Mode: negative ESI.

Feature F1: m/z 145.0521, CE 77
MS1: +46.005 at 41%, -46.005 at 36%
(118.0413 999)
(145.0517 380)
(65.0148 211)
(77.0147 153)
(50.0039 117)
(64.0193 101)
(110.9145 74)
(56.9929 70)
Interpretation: Composition C7H5N4-; not identified further. Estimated probability 1.00. RT 75 s.
Peak formulas, by exact mass: m/z 50.0039 C3N-; m/z 64.0193 C4H2N-; m/z 65.0148 C3HN2-; m/z 77.0147 C4HN2-; m/z 118.0413 C6H4N3-; m/z 145.0517 C7H5N4- (precursor)

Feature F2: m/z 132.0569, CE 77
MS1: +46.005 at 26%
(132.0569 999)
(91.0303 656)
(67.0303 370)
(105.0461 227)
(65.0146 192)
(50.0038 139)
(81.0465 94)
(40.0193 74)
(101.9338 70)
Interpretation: Composition C7H6N3-; not identified further. Estimated probability 1.00. RT 76 s.
Peak formulas, by exact mass: m/z 40.0193 C2H2N-; m/z 50.0038 C3N-; m/z 65.0146 C3HN2-; m/z 67.0303 C3H3N2-; m/z 91.0303 C5H3N2-; m/z 105.0461 C6H5N2-; m/z 132.0569 C7H6N3- (precursor)

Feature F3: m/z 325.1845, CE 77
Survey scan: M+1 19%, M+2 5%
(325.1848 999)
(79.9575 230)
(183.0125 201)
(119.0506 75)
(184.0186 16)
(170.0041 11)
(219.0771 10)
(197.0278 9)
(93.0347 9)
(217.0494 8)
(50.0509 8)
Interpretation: Likely formula C18H30O3S ([M-H]-, ion C18H29O3S-). Likely class: Benzene and substituted derivatives. Estimated probability 0.99. RT 76 s.
Peak formulas, by exact mass: m/z 119.0506 C8H7O-; m/z 183.0125 C8H7O3S-; m/z 197.0278 C9H9O3S-; m/z 325.1848 C18H29O3S- (precursor)
Possible structures for C18H30O3S [M-H]- (probability): 0.14 4-dodecan-3-ylbenzenesulfonic acid, CCCCCCCCCC(CC)c1ccc(S(=O)(=O)O)cc1; 0.05 2-dodecan-3-ylbenzenesulfonic acid, CCCCCCCCCC(CC)c1ccccc1S(=O)(=O)O; 0.05 4-dodecan-2-ylbenzenesulfonic acid, CCCCCCCCCCC(C)c1ccc(S(=O)(=O)O)cc1; 0.76 none of these

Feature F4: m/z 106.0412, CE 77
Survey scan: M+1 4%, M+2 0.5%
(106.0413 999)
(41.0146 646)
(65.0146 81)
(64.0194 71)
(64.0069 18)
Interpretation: Likely formula C5H5N3 ([M-H]-, ion C5H4N3-). Estimated probability 0.90. RT 77 s.
Peak formulas, by exact mass: m/z 64.0194 C4H2N-; m/z 65.0146 C3HN2-; m/z 106.0413 C5H4N3- (precursor)
Possible structures for C5H5N3 [M-H]- (probability): 0.11 5-ethynyl-1H-imidazol-2-amine, C#Cc1cnc(N)[nH]1; 0.04 CC(CC#N)=NC#N (in silico); 0.85 none of these

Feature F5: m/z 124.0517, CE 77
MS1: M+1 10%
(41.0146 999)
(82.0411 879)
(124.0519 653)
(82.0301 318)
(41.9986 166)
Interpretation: Composition C5H6N3O-; not identified further. Estimated probability 1.00. RT 77 s.
Peak formulas, by exact mass: m/z 41.9986 CNO-; m/z 82.0301 C4H4NO-; m/z 82.0411 C3H4N3-; m/z 124.0519 C5H6N3O- (precursor)

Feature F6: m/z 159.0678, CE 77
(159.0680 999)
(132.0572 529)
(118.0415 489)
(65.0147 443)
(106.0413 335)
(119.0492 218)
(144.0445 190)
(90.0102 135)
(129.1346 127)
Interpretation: Composition C8H7N4-; not identified further. Estimated probability 1.00. RT 77 s.
Peak formulas, by exact mass: m/z 65.0147 C3HN2-; m/z 90.0102 C4N3-; m/z 106.0413 C5H4N3-; m/z 118.0415 C6H4N3-; m/z 119.0492 C6H5N3-•; m/z 132.0572 C7H6N3-; m/z 144.0445 C7H4N4-•; m/z 159.0680 C8H7N4- (precursor)

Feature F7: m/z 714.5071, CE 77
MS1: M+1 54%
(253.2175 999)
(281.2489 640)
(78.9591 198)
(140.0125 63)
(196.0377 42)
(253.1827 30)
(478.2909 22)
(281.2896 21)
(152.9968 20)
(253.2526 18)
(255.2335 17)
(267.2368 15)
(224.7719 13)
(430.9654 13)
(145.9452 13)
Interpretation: phosphatidylethanolamine; PE 16:1_18:1; C39H74NO8P; [M-H]-. RT 77 s.
Peak formulas, by exact mass: m/z 78.9591 O3P-; m/z 140.0125 C2H7NO4P-; m/z 196.0377 C5H11NO5P-; m/z 253.2175 C16H29O2-; m/z 281.2489 C18H33O2-

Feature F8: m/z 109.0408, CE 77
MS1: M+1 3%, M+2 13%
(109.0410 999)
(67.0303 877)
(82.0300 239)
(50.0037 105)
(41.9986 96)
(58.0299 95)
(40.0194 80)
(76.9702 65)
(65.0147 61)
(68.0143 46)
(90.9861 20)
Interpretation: Likely formula C5H6N2O ([M-H]-, ion C5H5N2O-). Estimated probability 0.99. RT 78 s.
Peak formulas, by exact mass: m/z 40.0194 C2H2N-; m/z 41.9986 CNO-; m/z 50.0037 C3N-; m/z 65.0147 C3HN2-; m/z 67.0303 C3H3N2-; m/z 68.0143 C3H2NO-; m/z 82.0300 C4H4NO-; m/z 109.0410 C5H5N2O- (precursor)
Possible structures for C5H6N2O [M-H]- (probability): 0.31 N-[(Z)-2-cyanoethenyl]acetamide, CC(=O)NC=CC#N; 0.08 N-(1-cyanoethenyl)acetamide, C=C(C#N)NC(C)=O; 0.61 none of these

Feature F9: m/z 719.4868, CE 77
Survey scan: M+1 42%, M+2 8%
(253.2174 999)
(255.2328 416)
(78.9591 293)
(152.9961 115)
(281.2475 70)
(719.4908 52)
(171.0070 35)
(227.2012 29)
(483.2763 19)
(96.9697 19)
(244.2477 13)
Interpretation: phosphatidylglycerol (or its isomer BMP); PG 16:0_16:1; C38H73O10P; [M-H]-. RT 78 s.
Peak formulas, by exact mass: m/z 78.9591 O3P-; m/z 152.9961 C3H6O5P-; m/z 253.2174 C16H29O2-; m/z 255.2328 C16H31O2-; m/z 719.4908 C38H72O10P- (precursor)

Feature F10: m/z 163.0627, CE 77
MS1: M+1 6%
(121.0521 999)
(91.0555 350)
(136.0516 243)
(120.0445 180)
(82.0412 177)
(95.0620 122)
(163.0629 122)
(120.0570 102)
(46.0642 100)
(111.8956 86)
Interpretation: Likely formula C7H8N4O ([M-H]-, ion C7H7N4O-). Estimated probability 0.93. RT 78 s.
Peak formulas, by exact mass: m/z 82.0412 C3H4N3-; m/z 95.0620 C5H7N2-; m/z 120.0445 C5H4N4-•; m/z 120.0570 C6H6N3-; m/z 121.0521 C5H5N4-; m/z 136.0516 C6H6N3O-; m/z 163.0629 C7H7N4O- (precursor)
Possible structures for C7H8N4O [M-H]- (probability): 0.13 2,5-dimethyl-1H-[1,2,4]triazolo[1,5-a]pyrimidin-7-one, Cc1cc(=O)n2[nH]c(C)nc2n1; 0.03 2-amino-5-methyl-6H-pyrazolo[1,5-a]pyrimidin-7-one, CC1=Nc2cc(N)nn2C(=O)C1; 0.84 none of these

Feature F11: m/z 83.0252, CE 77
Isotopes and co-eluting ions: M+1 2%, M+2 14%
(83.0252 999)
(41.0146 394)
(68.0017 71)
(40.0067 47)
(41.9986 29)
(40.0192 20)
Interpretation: Likely formula C3H4N2O ([M-H]-, ion C3H3N2O-). Estimated probability 0.99. RT 78 s.
Peak formulas, by exact mass: m/z 40.0192 C2H2N-; m/z 41.9986 CNO-; m/z 68.0017 C2N2O-•; m/z 83.0252 C3H3N2O- (precursor)
Possible structures for C3H4N2O [M-H]- (probability): 0.43 N-cyanoacetamide, CC(=O)NC#N; 0.57 none of these

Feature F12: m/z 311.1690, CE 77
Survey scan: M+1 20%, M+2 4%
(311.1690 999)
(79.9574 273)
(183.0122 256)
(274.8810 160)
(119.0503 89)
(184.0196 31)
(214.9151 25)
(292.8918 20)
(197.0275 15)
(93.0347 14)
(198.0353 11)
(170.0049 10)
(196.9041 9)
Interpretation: Likely formula C17H28O3S ([M-H]-, ion C17H27O3S-). Likely class: Benzene and substituted derivatives. Estimated probability 0.99. RT 79 s.
Peak formulas, by exact mass: m/z 93.0347 C6H5O-; m/z 119.0503 C8H7O-; m/z 183.0122 C8H7O3S-; m/z 184.0196 C8H8O3S-•; m/z 197.0275 C9H9O3S-; m/z 311.1690 C17H27O3S- (precursor)
Possible structures for C17H28O3S [M-H]- (probability): 0.14 4-undecan-3-ylbenzenesulfonic acid, CCCCCCCCC(CC)c1ccc(S(=O)(=O)O)cc1; 0.08 4-undecan-2-ylbenzenesulfonic acid, CCCCCCCCCC(C)c1ccc(S(=O)(=O)O)cc1; 0.78 none of these

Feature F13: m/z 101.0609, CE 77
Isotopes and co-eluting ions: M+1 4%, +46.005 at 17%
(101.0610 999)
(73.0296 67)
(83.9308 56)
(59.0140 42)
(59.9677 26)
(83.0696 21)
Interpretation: Likely formula C5H10O2 ([M-H]-, ion C5H9O2-). Estimated probability 0.98. RT 79 s.
Peak formulas, by exact mass: m/z 59.0140 C2H3O2-; m/z 73.0296 C3H5O2-; m/z 101.0610 C5H9O2- (precursor)
Possible structures for C5H10O2 [M-H]- (probability): 0.17 Pivalic acid, CC(C)(C)C(=O)O; 0.09 2-methylbutanoate, CCC(C)C(=O)O; 0.06 Ethyl propionate, CCOC(=O)CC; 0.05 Methyl butyrate, CCCC(=O)OC; 0.63 none of these

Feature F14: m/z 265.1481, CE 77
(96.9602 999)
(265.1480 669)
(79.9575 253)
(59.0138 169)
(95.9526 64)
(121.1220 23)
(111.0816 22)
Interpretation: [M-H]- of C12H26O4S: Dodecyl sulfate, CCCCCCCCCCCCOS(=O)(=O)O, or an isomer much like it. Likely class: Organic sulfuric acids and derivatives. Estimated probability 0.90. RT 79 s.
Peak formulas, by exact mass: m/z 59.0138 C2H3O2-; m/z 96.9602 HO4S-; m/z 265.1480 C12H25O4S- (precursor)
Possible structures for C12H26O4S [M-H]- (probability): 0.90 Dodecyl sulfate, CCCCCCCCCCCCOS(=O)(=O)O; 0.10 none of these

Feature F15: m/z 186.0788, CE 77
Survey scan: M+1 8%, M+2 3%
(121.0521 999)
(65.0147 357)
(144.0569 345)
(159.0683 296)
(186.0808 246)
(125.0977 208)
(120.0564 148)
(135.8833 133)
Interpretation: Composition C9H8N5-; not identified further. Estimated probability 0.99. RT 79 s.
Peak formulas, by exact mass: m/z 65.0147 C3HN2-; m/z 120.0564 C6H6N3-; m/z 121.0521 C5H5N4-; m/z 144.0569 C8H6N3-; m/z 159.0683 C8H7N4-; m/z 186.0808 C9H8N5- (precursor)

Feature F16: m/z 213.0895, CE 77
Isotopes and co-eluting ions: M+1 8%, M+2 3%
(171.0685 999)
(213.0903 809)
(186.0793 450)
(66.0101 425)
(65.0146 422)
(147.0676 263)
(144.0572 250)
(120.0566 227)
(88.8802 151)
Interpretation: Likely formula C10H10N6 ([M-H]-, ion C10H9N6-). Estimated probability 0.93. RT 79 s.
Peak formulas, by exact mass: m/z 65.0146 C3HN2-; m/z 120.0566 C6H6N3-; m/z 144.0572 C8H6N3-; m/z 147.0676 C7H7N4-; m/z 171.0685 C9H7N4-; m/z 186.0793 C9H8N5-; m/z 213.0903 C10H9N6- (precursor)

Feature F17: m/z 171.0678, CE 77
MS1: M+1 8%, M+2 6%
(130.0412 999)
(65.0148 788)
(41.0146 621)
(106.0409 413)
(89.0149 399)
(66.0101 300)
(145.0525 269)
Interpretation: Ion formula probably C9H7N4-. Estimated probability 0.80. RT 79 s.
Peak formulas, by exact mass: m/z 65.0148 C3HN2-; m/z 106.0409 C5H4N3-; m/z 130.0412 C7H4N3-; m/z 145.0525 C7H5N4-

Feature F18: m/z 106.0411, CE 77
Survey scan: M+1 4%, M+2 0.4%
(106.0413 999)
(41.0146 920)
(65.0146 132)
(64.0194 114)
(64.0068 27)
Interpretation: Likely formula C5H5N3 ([M-H]-, ion C5H4N3-). Estimated probability 0.90. RT 80 s.
Peak formulas, by exact mass: m/z 64.0194 C4H2N-; m/z 65.0146 C3HN2-; m/z 106.0413 C5H4N3- (precursor)
Possible structures for C5H5N3 [M-H]- (probability): 0.06 5-ethynyl-1H-imidazol-2-amine, C#Cc1cnc(N)[nH]1; 0.04 CC(CC#N)=NC#N (in silico); 0.90 none of these

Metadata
Species: Escherichia coli
MS platform: Thermo Orbitrap Exploris 240
Material: bacterial cell pellet
Dose: 4x MIC
Time: 0 h
Strain: clinical isolate
Data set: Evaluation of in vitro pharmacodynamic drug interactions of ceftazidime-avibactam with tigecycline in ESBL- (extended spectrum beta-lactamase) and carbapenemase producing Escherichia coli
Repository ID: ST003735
